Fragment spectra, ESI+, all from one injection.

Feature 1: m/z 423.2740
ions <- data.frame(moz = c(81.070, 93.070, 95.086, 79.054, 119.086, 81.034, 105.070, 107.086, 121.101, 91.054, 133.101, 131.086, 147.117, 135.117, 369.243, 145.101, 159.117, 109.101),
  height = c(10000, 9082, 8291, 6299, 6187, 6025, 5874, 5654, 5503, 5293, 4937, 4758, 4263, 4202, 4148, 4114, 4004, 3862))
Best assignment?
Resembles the [M+H]+ spectrum of Dihydrotestosterone (CC12CCC3C(CCC4CC(=O)CCC43C)C1CCC2O, m/z 291.2319); the precursor differs by +C5H8O4. Ion C24H39O6+, neutral C24H38O6. The scaffold is a hypothesis. Eluted at 11.0 min.
Assigned peaks: 159.117: C12H15+; 147.117: C11H15+; 145.101: C11H13+; 135.117: C10H15+; 133.101: C10H13+; 131.086: C10H11+; 121.101: C9H13+; 119.086: C9H11+; 109.101: C8H13+; 107.086: C8H11+; 105.070: C8H9+; 95.086: C7H11+; 93.070: C7H9+; 91.054: C7H7+; 81.070: C6H9+; 79.054: C6H7+

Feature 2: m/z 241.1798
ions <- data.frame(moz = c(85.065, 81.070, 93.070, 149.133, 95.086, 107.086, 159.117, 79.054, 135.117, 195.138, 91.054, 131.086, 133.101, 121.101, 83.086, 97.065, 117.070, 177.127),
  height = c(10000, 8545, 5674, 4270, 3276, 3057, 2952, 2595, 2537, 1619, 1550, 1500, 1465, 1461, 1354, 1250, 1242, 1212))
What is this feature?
The ion is C14H25O3+. Eluted at 11.0 min.
Assigned peaks: 195.138: C12H19O2+ loss of C2H6O; 177.127: C12H17O+ loss of C2H8O2; 159.117: C12H15+ loss of C2H10O3; 149.133: C11H17+ loss of C3H8O3; 135.117: C10H15+ loss of C4H10O3; 131.086: C10H11+ loss of C4H14O3; 121.101: C9H13+ loss of C5H12O3; 117.070: C9H9+ loss of C5H16O3; 107.086: C8H11+ loss of C6H14O3; 97.065: C6H9O+ loss of C8H16O2; 95.086: C7H11+ loss of C7H14O3; 93.070: C7H9+ loss of C7H16O3; 91.054: C7H7+ loss of C7H18O3; 85.065: C5H9O+ loss of C9H16O2; 83.086: C6H11+ loss of C8H14O3; 81.070: C6H9+ loss of C8H16O3; 79.054: C6H7+ loss of C8H18O3

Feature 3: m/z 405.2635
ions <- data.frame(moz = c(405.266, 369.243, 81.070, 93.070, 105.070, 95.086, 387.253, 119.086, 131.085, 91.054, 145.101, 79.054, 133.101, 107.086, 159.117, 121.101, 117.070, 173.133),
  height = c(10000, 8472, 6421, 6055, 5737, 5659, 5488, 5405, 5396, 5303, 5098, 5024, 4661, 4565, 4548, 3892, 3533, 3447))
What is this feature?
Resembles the [M+H]+ spectrum of Bufalin (CC12CCC(O)CC1CCC1C2CCC2(C)C(c3ccc(=O)oc3)CCC12O, m/z 387.2530); the precursor differs by +H2O. That gives C24H37O5+. Probably water added: a hydrated form, or a less dehydrated ion of the same compound; the site is not known. The scaffold is a hypothesis. Eluted at 11.0 min.
Assigned peaks: 405.266: C24H37O5+ (precursor); 387.253: C24H35O4+ loss of H2O; 369.243: C24H33O3+ loss of 2 H2O; 173.133: C13H17+; 159.117: C12H15+; 145.101: C11H13+; 133.101: C10H13+; 131.085: C10H11+; 121.101: C9H13+; 119.086: C9H11+; 117.070: C9H9+; 107.086: C8H11+; 105.070: C8H9+; 95.086: C7H11+; 93.070: C7H9+; 91.054: C7H7+; 81.070: C6H9+; 79.054: C6H7+

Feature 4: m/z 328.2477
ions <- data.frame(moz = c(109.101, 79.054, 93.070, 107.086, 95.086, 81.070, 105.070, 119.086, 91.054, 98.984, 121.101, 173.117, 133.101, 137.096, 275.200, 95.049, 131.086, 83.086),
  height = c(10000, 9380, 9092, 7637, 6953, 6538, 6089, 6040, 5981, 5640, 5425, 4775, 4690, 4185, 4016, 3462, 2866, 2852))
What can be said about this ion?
The ion is C18H34NO4+. Eluted at 11.0 min.
Assigned peaks: 275.200: C18H27O2+ loss of 2 H2O + NH3; 173.117: C9H17O3+ loss of C9H17NO; 137.096: C9H13O+ loss of C9H21NO3; 133.101: C10H13+ loss of C8H21NO4; 131.086: C10H11+ loss of C8H23NO4; 121.101: C9H13+; 119.086: C9H11+; 109.101: C8H13+; 107.086: C8H11+; 105.070: C8H9+; 95.086: C7H11+; 95.049: C6H7O+; 93.070: C7H9+; 91.054: C7H7+; 83.086: C6H11+; 81.070: C6H9+; 79.054: C6H7+

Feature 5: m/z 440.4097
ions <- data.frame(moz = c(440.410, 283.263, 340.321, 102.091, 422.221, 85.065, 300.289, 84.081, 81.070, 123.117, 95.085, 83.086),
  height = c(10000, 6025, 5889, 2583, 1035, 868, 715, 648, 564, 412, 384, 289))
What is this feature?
Likely formula C27H53NO3 ([M+H]+, ion C27H54NO3+). Likely class: Fatty Acyls. Eluted at 11.1 min.
Assigned peaks: 440.410: C27H54NO3+ (precursor); 340.321: C21H42NO2+ loss of C6H12O; 300.289: C18H38NO2+ loss of C9H16O; 283.263: C18H35O2+ loss of C9H19NO; 123.117: C9H15+; 102.091: C5H12NO+; 95.085: C7H11+; 85.065: C5H9O+; 84.081: C5H10N+; 83.086: C6H11+; 81.070: C6H9+
Chance of each structure for C27H53NO3 [M+H]+: CCCCCCCCCCCCCCCC(=O)OCCN1C(C)(C)CC(O)CC1(C)C (in silico), p=0.20; other, p=0.80

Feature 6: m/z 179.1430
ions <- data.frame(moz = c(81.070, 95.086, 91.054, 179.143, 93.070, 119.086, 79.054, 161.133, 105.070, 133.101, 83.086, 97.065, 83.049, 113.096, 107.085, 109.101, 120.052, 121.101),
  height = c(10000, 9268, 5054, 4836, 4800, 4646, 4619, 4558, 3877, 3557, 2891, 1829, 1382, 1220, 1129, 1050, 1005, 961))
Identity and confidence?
The ion is C12H19O+. Eluted at 11.1 min.
Assigned peaks: 179.143: C12H19O+ (precursor); 161.133: C12H17+ loss of H2O; 133.101: C10H13+ loss of C2H6O; 121.101: C9H13+ loss of C3H6O; 119.086: C9H11+ loss of C3H8O; 113.096: C7H13O+ loss of C5H6; 109.101: C8H13+ loss of C4H6O; 107.085: C8H11+ loss of C4H8O; 105.070: C8H9+ loss of C4H10O; 97.065: C6H9O+ loss of C6H10; 95.086: C7H11+ loss of C5H8O; 93.070: C7H9+ loss of C5H10O; 91.054: C7H7+ loss of C5H12O; 83.086: C6H11+ loss of C6H8O; 83.049: C5H7O+ loss of C7H12; 81.070: C6H9+ loss of C6H10O; 79.054: C6H7+ loss of C6H12O

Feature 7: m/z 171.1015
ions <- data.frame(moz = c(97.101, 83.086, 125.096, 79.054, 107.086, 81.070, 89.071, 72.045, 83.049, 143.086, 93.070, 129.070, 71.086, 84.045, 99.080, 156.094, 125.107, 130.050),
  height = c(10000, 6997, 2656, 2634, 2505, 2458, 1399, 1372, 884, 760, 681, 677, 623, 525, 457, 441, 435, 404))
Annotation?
The ion is C9H15O3+. Eluted at 11.1 min.
Assigned peaks: 125.096: C8H13O+ loss of CH2O2; 107.086: C8H11+ loss of CH2O2 + H2O; 99.080: C6H11O+ loss of C3H4O2; 97.101: C7H13+ loss of C2H2O3; 93.070: C7H9+ loss of C2H6O3; 83.086: C6H11+ loss of C3H4O3; 83.049: C5H7O+ loss of C4H8O2; 81.070: C6H9+ loss of C3H6O3; 79.054: C6H7+ loss of C3H8O3; 71.086: C5H11+ loss of C4H4O3

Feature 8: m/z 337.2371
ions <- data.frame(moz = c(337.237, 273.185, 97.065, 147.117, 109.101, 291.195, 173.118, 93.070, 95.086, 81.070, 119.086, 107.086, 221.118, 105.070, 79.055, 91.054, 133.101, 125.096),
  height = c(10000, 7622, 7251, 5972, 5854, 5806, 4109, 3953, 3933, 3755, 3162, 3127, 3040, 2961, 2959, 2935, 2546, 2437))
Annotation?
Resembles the [M+H-H2O]+ spectrum of FA 18:3;O2 (m/z 293.2111); the precursor differs by +C2H4O. Ion formula C20H33O4+. The link is tentative. Eluted at 11.1 min.
Assigned peaks: 337.237: C20H33O4+ (precursor); 147.117: C11H15+ loss of C9H18O4; 133.101: C10H13+; 125.096: C8H13O+; 119.086: C9H11+; 109.101: C8H13+; 107.086: C8H11+; 105.070: C8H9+; 97.065: C6H9O+; 95.086: C7H11+; 93.070: C7H9+; 91.054: C7H7+; 81.070: C6H9+; 79.055: C6H7+

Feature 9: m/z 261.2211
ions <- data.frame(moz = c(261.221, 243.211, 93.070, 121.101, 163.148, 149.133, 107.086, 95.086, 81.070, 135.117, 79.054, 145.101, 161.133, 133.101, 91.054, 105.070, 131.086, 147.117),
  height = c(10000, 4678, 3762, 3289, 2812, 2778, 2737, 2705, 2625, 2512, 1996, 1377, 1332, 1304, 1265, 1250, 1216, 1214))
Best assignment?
The ion is C18H29O+. Likely class: Fatty Acyls. Eluted at 11.1 min.
Assigned peaks: 261.221: C18H29O+ (precursor); 243.211: C18H27+ loss of H2O; 163.148: C12H19+ loss of C6H10O; 161.133: C12H17+ loss of C6H12O; 149.133: C11H17+ loss of C7H12O; 147.117: C11H15+ loss of C7H14O; 145.101: C11H13+ loss of C7H16O; 135.117: C10H15+ loss of C8H14O; 133.101: C10H13+ loss of C8H16O; 131.086: C10H11+ loss of C8H18O; 121.101: C9H13+ loss of C9H16O; 107.086: C8H11+ loss of C10H18O; 105.070: C8H9+ loss of C10H20O; 95.086: C7H11+ loss of C11H18O; 93.070: C7H9+ loss of C11H20O; 91.054: C7H7+ loss of C11H22O; 81.070: C6H9+ loss of C12H20O; 79.054: C6H7+ loss of C12H22O

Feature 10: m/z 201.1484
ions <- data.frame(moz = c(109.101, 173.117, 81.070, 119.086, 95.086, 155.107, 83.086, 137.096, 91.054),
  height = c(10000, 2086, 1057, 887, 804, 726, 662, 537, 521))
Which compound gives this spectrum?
Likely formula C11H20O3 ([M+H]+, ion C11H21O3+). Likely class: Fatty Acyls. Eluted at 11.1 min.
Assigned peaks: 173.117: C9H17O3+ loss of C2H4; 155.107: C9H15O2+ loss of C2H6O; 137.096: C9H13O+ loss of C2H8O2; 119.086: C9H11+ loss of C2H10O3; 109.101: C8H13+ loss of C3H8O3; 95.086: C7H11+ loss of C4H10O3; 91.054: C7H7+ loss of C4H14O3; 83.086: C6H11+ loss of C5H10O3; 81.070: C6H9+ loss of C5H12O3
Chance of each structure for C11H20O3 [M+H]+: Ethyl 9-oxononanoate, CCOC(=O)CCCCCCCC=O, p=0.27; other, p=0.73

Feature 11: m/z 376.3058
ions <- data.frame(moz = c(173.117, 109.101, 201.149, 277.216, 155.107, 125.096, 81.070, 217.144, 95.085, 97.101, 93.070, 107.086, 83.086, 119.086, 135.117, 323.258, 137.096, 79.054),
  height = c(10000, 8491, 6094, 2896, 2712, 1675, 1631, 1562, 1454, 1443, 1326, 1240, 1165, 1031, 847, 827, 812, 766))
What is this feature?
Likely formula C20H38O5 ([M+NH4]+, ion C20H42NO5+). Eluted at 11.1 min.
Assigned peaks: 323.258: C20H35O3+ loss of 2 H2O + NH3; 277.216: C18H29O2+ loss of C2H13NO3; 217.144: C11H21O4+ loss of C9H21NO; 201.149: C11H21O3+ loss of C9H21NO2; 173.117: C9H17O3+; 155.107: C9H15O2+; 137.096: C9H13O+; 135.117: C10H15+; 125.096: C8H13O+; 119.086: C9H11+; 109.101: C8H13+; 107.086: C8H11+; 97.101: C7H13+; 95.085: C7H11+; 93.070: C7H9+; 83.086: C6H11+; 81.070: C6H9+; 79.054: C6H7+

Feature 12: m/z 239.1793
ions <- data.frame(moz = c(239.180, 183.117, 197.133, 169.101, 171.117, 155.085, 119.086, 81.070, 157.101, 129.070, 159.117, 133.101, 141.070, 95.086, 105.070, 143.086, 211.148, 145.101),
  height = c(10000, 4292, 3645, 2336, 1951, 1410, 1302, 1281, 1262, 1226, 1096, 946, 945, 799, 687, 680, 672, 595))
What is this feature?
The ion is C18H23+. Eluted at 11.1 min.
Assigned peaks: 239.180: C18H23+ (precursor); 211.148: C16H19+ loss of C2H4; 197.133: C15H17+ loss of C3H6; 183.117: C14H15+ loss of C4H8; 171.117: C13H15+ loss of C5H8; 169.101: C13H13+ loss of C5H10; 159.117: C12H15+ loss of C6H8; 157.101: C12H13+ loss of C6H10; 155.085: C12H11+ loss of C6H12; 145.101: C11H13+ loss of C7H10; 143.086: C11H11+ loss of C7H12; 141.070: C11H9+ loss of C7H14; 133.101: C10H13+ loss of C8H10; 129.070: C10H9+ loss of C8H14; 119.086: C9H11+ loss of C9H12; 105.070: C8H9+ loss of C10H14; 95.086: C7H11+ loss of C11H12; 81.070: C6H9+ loss of C12H14

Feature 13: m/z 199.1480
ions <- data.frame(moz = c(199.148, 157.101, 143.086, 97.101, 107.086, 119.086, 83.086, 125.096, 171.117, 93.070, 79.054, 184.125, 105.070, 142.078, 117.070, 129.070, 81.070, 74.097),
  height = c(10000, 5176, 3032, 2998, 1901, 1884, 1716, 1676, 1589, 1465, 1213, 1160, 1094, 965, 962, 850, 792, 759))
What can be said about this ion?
The ion is C15H19+. Eluted at 11.2 min.
Assigned peaks: 199.148: C15H19+ (precursor); 184.125: C14H16+•; 171.117: C13H15+ loss of C2H4; 157.101: C12H13+ loss of C3H6; 143.086: C11H11+ loss of C4H8; 142.078: C11H10+•; 129.070: C10H9+ loss of C5H10; 119.086: C9H11+ loss of C6H8; 117.070: C9H9+ loss of C6H10; 107.086: C8H11+ loss of C7H8; 105.070: C8H9+ loss of C7H10; 97.101: C7H13+ loss of C8H6; 93.070: C7H9+ loss of C8H10; 83.086: C6H11+ loss of C9H8; 81.070: C6H9+ loss of C9H10; 79.054: C6H7+ loss of C9H12

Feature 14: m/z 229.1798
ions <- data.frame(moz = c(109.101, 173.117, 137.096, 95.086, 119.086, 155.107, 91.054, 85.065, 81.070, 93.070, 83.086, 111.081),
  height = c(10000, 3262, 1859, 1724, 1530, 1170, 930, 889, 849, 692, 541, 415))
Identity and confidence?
The ion is C13H25O3+. Likely class: Fatty Acyls. Eluted at 11.2 min.
Assigned peaks: 173.117: C9H17O3+ loss of C4H8; 155.107: C9H15O2+ loss of C4H10O; 119.086: C9H11+ loss of C4H14O3; 111.081: C7H11O+ loss of C6H14O2; 109.101: C8H13+ loss of C5H12O3; 95.086: C7H11+ loss of C6H14O3; 93.070: C7H9+ loss of C6H16O3; 91.054: C7H7+ loss of C6H18O3; 85.065: C5H9O+ loss of C8H16O2; 83.086: C6H11+ loss of C7H14O3; 81.070: C6H9+ loss of C7H16O3

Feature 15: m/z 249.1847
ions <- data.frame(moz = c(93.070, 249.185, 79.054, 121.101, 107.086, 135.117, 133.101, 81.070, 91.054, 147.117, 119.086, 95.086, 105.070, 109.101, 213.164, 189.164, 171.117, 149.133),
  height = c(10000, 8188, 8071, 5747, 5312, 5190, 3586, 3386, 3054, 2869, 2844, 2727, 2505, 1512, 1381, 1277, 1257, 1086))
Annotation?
The ion is C16H25O2+. Eluted at 11.2 min.
Assigned peaks: 249.185: C16H25O2+ (precursor); 213.164: C16H21+ loss of 2 H2O; 189.164: C14H21+ loss of C2H4O2; 171.117: C13H15+ loss of C3H10O2; 149.133: C11H17+ loss of C5H8O2; 147.117: C11H15+ loss of C5H10O2; 135.117: C10H15+ loss of C6H10O2; 133.101: C10H13+ loss of C6H12O2; 121.101: C9H13+ loss of C7H12O2; 119.086: C9H11+ loss of C7H14O2; 109.101: C8H13+ loss of C8H12O2; 107.086: C8H11+ loss of C8H14O2; 105.070: C8H9+ loss of C8H16O2; 95.086: C7H11+ loss of C9H14O2; 93.070: C7H9+ loss of C9H16O2; 91.054: C7H7+ loss of C9H18O2; 81.070: C6H9+ loss of C10H16O2; 79.054: C6H7+ loss of C10H18O2

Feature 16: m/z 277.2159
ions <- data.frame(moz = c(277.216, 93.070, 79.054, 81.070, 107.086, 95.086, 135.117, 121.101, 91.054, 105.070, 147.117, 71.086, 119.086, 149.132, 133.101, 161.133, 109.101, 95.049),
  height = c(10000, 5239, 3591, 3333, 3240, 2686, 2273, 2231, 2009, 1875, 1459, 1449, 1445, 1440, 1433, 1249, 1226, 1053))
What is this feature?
The ion is C18H29O2+. Co-elutes with scan 11, which gives this ion as a fragment: possibly formed in the source. Eluted at 11.2 min.
Assigned peaks: 277.216: C18H29O2+ (precursor); 161.133: C12H17+ loss of C6H12O2; 149.132: C11H17+ loss of C7H12O2; 147.117: C11H15+ loss of C7H14O2; 135.117: C10H15+ loss of C8H14O2; 133.101: C10H13+ loss of C8H16O2; 121.101: C9H13+ loss of C9H16O2; 119.086: C9H11+ loss of C9H18O2; 109.101: C8H13+ loss of C10H16O2; 107.086: C8H11+ loss of C10H18O2; 105.070: C8H9+ loss of C10H20O2; 95.086: C7H11+ loss of C11H18O2; 95.049: C6H7O+ loss of C12H22O; 93.070: C7H9+ loss of C11H20O2; 91.054: C7H7+ loss of C11H22O2; 81.070: C6H9+ loss of C12H20O2; 79.054: C6H7+ loss of C12H22O2; 71.086: C5H11+

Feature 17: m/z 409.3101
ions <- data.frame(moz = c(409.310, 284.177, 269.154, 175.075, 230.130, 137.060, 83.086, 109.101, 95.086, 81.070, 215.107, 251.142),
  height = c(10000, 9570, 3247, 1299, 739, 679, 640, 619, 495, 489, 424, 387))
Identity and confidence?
Likely formula C28H40O2 ([M+H]+, ion C28H41O2+). Likely class: Steroids and steroid derivatives. Eluted at 11.2 min.
Assigned peaks: 409.310: C28H41O2+ (precursor); 284.177: C19H24O2+•; 269.154: C18H21O2+ loss of C10H20; 251.142: C18H19O+ loss of C10H22O; 215.107: C14H15O2+ loss of C14H26; 175.075: C11H11O2+; 137.060: C8H9O2+; 109.101: C8H13+; 95.086: C7H11+; 83.086: C6H11+; 81.070: C6H9+
Chance of each structure for C28H40O2 [M+H]+: CC(C)C(C)C=CC(C)C1CCC2=C3C(=O)C=C4CC(=O)CCC4(C)C3CCC21C (in silico), p=0.15; other, p=0.85

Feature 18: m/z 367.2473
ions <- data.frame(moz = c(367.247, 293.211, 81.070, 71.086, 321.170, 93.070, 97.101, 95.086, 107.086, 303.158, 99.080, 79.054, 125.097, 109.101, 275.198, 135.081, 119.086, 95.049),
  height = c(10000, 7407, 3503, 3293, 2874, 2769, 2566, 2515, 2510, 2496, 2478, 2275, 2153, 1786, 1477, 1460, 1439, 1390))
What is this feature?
Ion formula probably C21H35O5+. Eluted at 11.2 min.
Assigned peaks: 367.247: C21H35O5+ (precursor); 293.211: C18H29O3+ loss of C3H6O2; 135.081: C9H11O+; 125.097: C8H13O+; 119.086: C9H11+; 109.101: C8H13+; 107.086: C8H11+; 99.080: C6H11O+; 97.101: C7H13+; 95.086: C7H11+; 95.049: C6H7O+; 93.070: C7H9+; 81.070: C6H9+; 79.054: C6H7+; 71.086: C5H11+

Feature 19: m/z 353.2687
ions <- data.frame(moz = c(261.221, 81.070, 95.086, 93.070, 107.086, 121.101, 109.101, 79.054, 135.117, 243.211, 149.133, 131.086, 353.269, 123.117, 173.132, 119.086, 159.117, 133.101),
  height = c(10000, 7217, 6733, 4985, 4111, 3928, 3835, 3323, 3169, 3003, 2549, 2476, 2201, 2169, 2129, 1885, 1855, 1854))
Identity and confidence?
[M+H]+ of MG 18:3, C21H36O4. Eluted at 11.2 min.
Assigned peaks: 353.269: C21H37O4+ (precursor); 261.221: C18H29O+ loss of C3H8O3; 243.211: C18H27+ loss of C3H10O4; 173.132: C13H17+ loss of C8H20O4; 159.117: C12H15+ loss of C9H22O4; 149.133: C11H17+; 135.117: C10H15+; 133.101: C10H13+; 131.086: C10H11+; 123.117: C9H15+; 121.101: C9H13+; 119.086: C9H11+; 109.101: C8H13+; 107.086: C8H11+; 95.086: C7H11+; 93.070: C7H9+; 81.070: C6H9+; 79.054: C6H7+

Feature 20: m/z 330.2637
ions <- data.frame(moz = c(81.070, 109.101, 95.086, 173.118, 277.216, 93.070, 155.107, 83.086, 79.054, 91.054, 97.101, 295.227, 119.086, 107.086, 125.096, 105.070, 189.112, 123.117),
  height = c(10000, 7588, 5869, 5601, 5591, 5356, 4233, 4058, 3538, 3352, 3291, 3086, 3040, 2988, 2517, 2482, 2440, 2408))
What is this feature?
Likely formula C18H32O4 ([M+NH4]+, ion C18H36NO4+). Eluted at 11.3 min.
Assigned peaks: 295.227: C18H31O3+ loss of H2O + NH3; 277.216: C18H29O2+ loss of 2 H2O + NH3; 189.112: C9H17O4+ loss of C9H19N; 173.118: C9H17O3+ loss of C9H19NO; 155.107: C9H15O2+ loss of C9H21NO2; 125.096: C8H13O+; 123.117: C9H15+; 119.086: C9H11+; 109.101: C8H13+; 107.086: C8H11+; 105.070: C8H9+; 97.101: C7H13+; 95.086: C7H11+; 93.070: C7H9+; 91.054: C7H7+; 83.086: C6H11+; 81.070: C6H9+; 79.054: C6H7+

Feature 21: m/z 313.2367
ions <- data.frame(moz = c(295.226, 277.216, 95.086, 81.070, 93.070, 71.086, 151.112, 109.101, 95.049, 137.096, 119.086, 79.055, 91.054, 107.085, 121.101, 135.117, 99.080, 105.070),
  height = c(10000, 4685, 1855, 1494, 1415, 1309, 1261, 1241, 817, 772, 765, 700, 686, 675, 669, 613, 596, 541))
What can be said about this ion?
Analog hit: FA 18:2;O3 | [M+H-H2O]+ | delta +2.0157 | +H2. That gives C18H33O4+. Most simply two more hydrogens (a reduced form), position undetermined. Treat the relationship as a lead only. Eluted at 11.3 min.
Assigned peaks: 295.226: C18H31O3+ loss of H2O; 277.216: C18H29O2+ loss of 2 H2O; 151.112: C10H15O+ loss of C8H18O3; 137.096: C9H13O+ loss of C9H20O3; 135.117: C10H15+ loss of C8H18O4; 121.101: C9H13+ loss of C9H20O4; 119.086: C9H11+ loss of C9H22O4; 109.101: C8H13+; 107.085: C8H11+; 105.070: C8H9+; 99.080: C6H11O+; 95.086: C7H11+; 95.049: C6H7O+; 93.070: C7H9+; 91.054: C7H7+; 81.070: C6H9+; 79.055: C6H7+; 71.086: C5H11+

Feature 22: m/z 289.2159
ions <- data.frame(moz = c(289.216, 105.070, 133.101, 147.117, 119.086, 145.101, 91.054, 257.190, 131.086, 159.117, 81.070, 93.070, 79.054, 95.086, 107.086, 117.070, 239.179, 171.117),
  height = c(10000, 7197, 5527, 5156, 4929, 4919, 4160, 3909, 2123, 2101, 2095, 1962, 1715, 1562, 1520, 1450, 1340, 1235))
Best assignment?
The ion is C19H29O2+. Eluted at 11.3 min.
Assigned peaks: 289.216: C19H29O2+ (precursor); 257.190: C18H25O+ loss of CH4O; 239.179: C18H23+ loss of CH6O2; 171.117: C13H15+ loss of C6H14O2; 159.117: C12H15+ loss of C7H14O2; 147.117: C11H15+ loss of C8H14O2; 145.101: C11H13+ loss of C8H16O2; 133.101: C10H13+ loss of C9H16O2; 131.086: C10H11+ loss of C9H18O2; 119.086: C9H11+ loss of C10H18O2; 117.070: C9H9+ loss of C10H20O2; 107.086: C8H11+ loss of C11H18O2; 105.070: C8H9+ loss of C11H20O2; 95.086: C7H11+ loss of C12H18O2; 93.070: C7H9+ loss of C12H20O2; 91.054: C7H7+ loss of C12H22O2; 81.070: C6H9+; 79.054: C6H7+

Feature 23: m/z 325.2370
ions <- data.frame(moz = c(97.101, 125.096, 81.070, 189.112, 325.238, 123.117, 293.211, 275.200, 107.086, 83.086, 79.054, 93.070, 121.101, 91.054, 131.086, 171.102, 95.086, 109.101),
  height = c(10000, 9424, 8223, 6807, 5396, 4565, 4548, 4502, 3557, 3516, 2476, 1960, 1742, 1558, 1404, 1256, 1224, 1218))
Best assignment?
Likely formula C19H32O4 ([M+H]+, ion C19H33O4+). Eluted at 11.3 min.
Assigned peaks: 325.238: C19H33O4+ (precursor); 293.211: C18H29O3+ loss of CH4O; 275.200: C18H27O2+ loss of CH6O2; 189.112: C9H17O4+ loss of C10H16; 171.102: C9H15O3+ loss of C10H18O; 131.086: C10H11+ loss of C9H22O4; 125.096: C8H13O+; 123.117: C9H15+; 121.101: C9H13+; 109.101: C8H13+; 107.086: C8H11+; 97.101: C7H13+; 95.086: C7H11+; 93.070: C7H9+; 91.054: C7H7+; 83.086: C6H11+; 81.070: C6H9+; 79.054: C6H7+

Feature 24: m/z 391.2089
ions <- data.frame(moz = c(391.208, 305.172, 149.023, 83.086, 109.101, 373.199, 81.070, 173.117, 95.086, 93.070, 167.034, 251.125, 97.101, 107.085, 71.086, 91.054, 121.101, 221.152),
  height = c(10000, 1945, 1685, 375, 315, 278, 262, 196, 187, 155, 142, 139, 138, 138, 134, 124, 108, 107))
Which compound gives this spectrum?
Likely formula C20H32O6 ([M+Na]+, ion C20H32NaO6+). Eluted at 11.3 min.
Assigned peaks: 391.208: C20H32NaO6+ (precursor); 373.199: C20H30NaO5+ loss of H2O; 305.172: C16H26NaO4+ loss of C4H6O2; 251.125: C12H20NaO4+ loss of C8H12O2; 221.152: C12H22NaO2+ loss of C8H10O4; 173.117: C9H17O3+; 167.034: C8H7O4+; 149.023: C8H5O3+; 121.101: C9H13+; 109.101: C8H13+; 107.085: C8H11+; 97.101: C7H13+; 95.086: C7H11+; 93.070: C7H9+; 91.054: C7H7+; 83.086: C6H11+; 81.070: C6H9+; 71.086: C5H11+
Chance of each structure for C20H32O6 [M+Na]+: Rhomotoxin, CC1(O)CC23CC(O)C4(O)C(C5OC5C4(C)C)C(C)(O)C2CCC1C3O, p=0.06; C=C(C)C(=O)OCCCCCC(C)(CCCCOC(=O)C(=C)C)C(=O)O, p=0.05; C=C(C)C(=O)OCCCCCC(C)C(=O)OCCCCOC(=O)C(=C)C, p=0.05; other, p=0.84

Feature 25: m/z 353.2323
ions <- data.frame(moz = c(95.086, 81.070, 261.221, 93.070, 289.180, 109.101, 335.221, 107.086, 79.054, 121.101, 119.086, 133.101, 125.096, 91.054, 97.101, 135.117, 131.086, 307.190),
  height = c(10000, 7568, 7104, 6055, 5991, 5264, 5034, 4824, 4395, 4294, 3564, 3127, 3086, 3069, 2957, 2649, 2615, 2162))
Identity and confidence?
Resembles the [M+H]+ spectrum of Protolichesterinic acid (C=C1C(=O)OC(CCCCCCCCCCCCC)C1C(=O)O, m/z 325.2373); the precursor differs by +CO. Formula C20H32O5, [M+H]+. The link is tentative. Eluted at 11.3 min.
Assigned peaks: 335.221: C20H31O4+ loss of H2O; 261.221: C18H29O+ loss of C2H4O4; 135.117: C10H15+; 133.101: C10H13+; 131.086: C10H11+; 125.096: C8H13O+; 121.101: C9H13+; 119.086: C9H11+; 109.101: C8H13+; 107.086: C8H11+; 97.101: C7H13+; 95.086: C7H11+; 93.070: C7H9+; 91.054: C7H7+; 81.070: C6H9+; 79.054: C6H7+

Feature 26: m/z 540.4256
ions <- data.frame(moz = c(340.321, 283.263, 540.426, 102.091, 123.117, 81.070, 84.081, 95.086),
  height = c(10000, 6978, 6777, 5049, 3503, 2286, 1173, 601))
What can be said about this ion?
The ion is C31H58NO6+. Likely class: Fatty Acyls. Eluted at 11.3 min.
Assigned peaks: 540.426: C31H58NO6+ (precursor); 340.321: C21H42NO2+; 283.263: C18H35O2+; 123.117: C9H15+; 102.091: C5H12NO+; 95.086: C7H11+; 84.081: C5H10N+; 81.070: C6H9+

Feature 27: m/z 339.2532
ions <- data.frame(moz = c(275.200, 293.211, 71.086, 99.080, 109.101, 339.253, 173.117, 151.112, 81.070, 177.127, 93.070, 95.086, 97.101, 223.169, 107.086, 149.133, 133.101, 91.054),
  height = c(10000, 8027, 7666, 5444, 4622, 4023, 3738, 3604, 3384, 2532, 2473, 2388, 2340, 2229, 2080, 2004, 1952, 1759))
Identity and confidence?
Likely formula C20H34O4 ([M+H]+, ion C20H35O4+). Likely class: Fatty Acyls. Eluted at 11.4 min.
Assigned peaks: 339.253: C20H35O4+ (precursor); 293.211: C18H29O3+ loss of C2H6O; 275.200: C18H27O2+ loss of C2H8O2; 223.169: C14H23O2+ loss of C6H12O2; 177.127: C12H17O+ loss of C8H18O3; 173.117: C9H17O3+ loss of C11H18O; 151.112: C10H15O+ loss of C10H20O3; 149.133: C11H17+ loss of C9H18O4; 133.101: C10H13+; 109.101: C8H13+; 107.086: C8H11+; 99.080: C6H11O+; 97.101: C7H13+; 95.086: C7H11+; 93.070: C7H9+; 91.054: C7H7+; 81.070: C6H9+; 71.086: C5H11+

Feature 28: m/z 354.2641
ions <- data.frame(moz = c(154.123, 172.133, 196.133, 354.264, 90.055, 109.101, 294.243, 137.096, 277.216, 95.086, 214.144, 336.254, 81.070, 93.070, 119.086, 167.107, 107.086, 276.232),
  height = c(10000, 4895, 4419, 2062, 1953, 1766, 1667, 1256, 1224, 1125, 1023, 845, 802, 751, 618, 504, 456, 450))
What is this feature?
The ion is C20H36NO4+. Eluted at 11.4 min.
Assigned peaks: 354.264: C20H36NO4+ (precursor); 336.254: C20H34NO3+ loss of H2O; 294.243: C18H32NO2+ loss of C2H4O2; 277.216: C18H29O2+ loss of C2H7NO2; 276.232: C18H30NO+ loss of C2H6O3; 214.144: C11H20NO3+ loss of C9H16O; 196.133: C11H18NO2+ loss of C9H18O2; 172.133: C9H18NO2+ loss of C11H18O2; 167.107: C10H15O2+ loss of C10H21NO2; 154.123: C9H16NO+; 137.096: C9H13O+; 119.086: C9H11+; 109.101: C8H13+; 107.086: C8H11+; 95.086: C7H11+; 93.070: C7H9+; 90.055: C3H8NO2+; 81.070: C6H9+

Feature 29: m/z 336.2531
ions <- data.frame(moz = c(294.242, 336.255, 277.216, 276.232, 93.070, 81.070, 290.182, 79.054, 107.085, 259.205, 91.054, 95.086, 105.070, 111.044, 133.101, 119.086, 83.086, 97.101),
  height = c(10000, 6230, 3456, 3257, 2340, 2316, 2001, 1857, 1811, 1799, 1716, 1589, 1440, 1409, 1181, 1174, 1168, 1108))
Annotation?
The ion is C20H34NO3+. Eluted at 11.4 min.
Assigned peaks: 336.255: C20H34NO3+ (precursor); 294.242: C18H32NO2+ loss of C2H2O; 277.216: C18H29O2+ loss of C2H5NO; 276.232: C18H30NO+ loss of C2H4O2; 259.205: C18H27O+ loss of C2H7NO2; 133.101: C10H13+; 119.086: C9H11+; 111.044: C6H7O2+; 107.085: C8H11+; 105.070: C8H9+; 97.101: C7H13+; 95.086: C7H11+; 93.070: C7H9+; 91.054: C7H7+; 83.086: C6H11+; 81.070: C6H9+; 79.054: C6H7+

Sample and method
Species: Solanum lycopersicum
Instrument: Q Exactive
Preparation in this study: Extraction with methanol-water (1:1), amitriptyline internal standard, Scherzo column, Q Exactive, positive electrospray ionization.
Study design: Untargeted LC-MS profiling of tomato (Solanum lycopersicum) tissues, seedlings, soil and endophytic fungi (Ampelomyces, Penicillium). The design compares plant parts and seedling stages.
Sample metadata: material: Seedling; extract: methanol-water (1:1); time: 24h; method: Scherzo column, positive ESI, Q Exactive
Data set: Tomato Endophyte Positive Mode
Tags: Tomato, Endophyte
MassIVE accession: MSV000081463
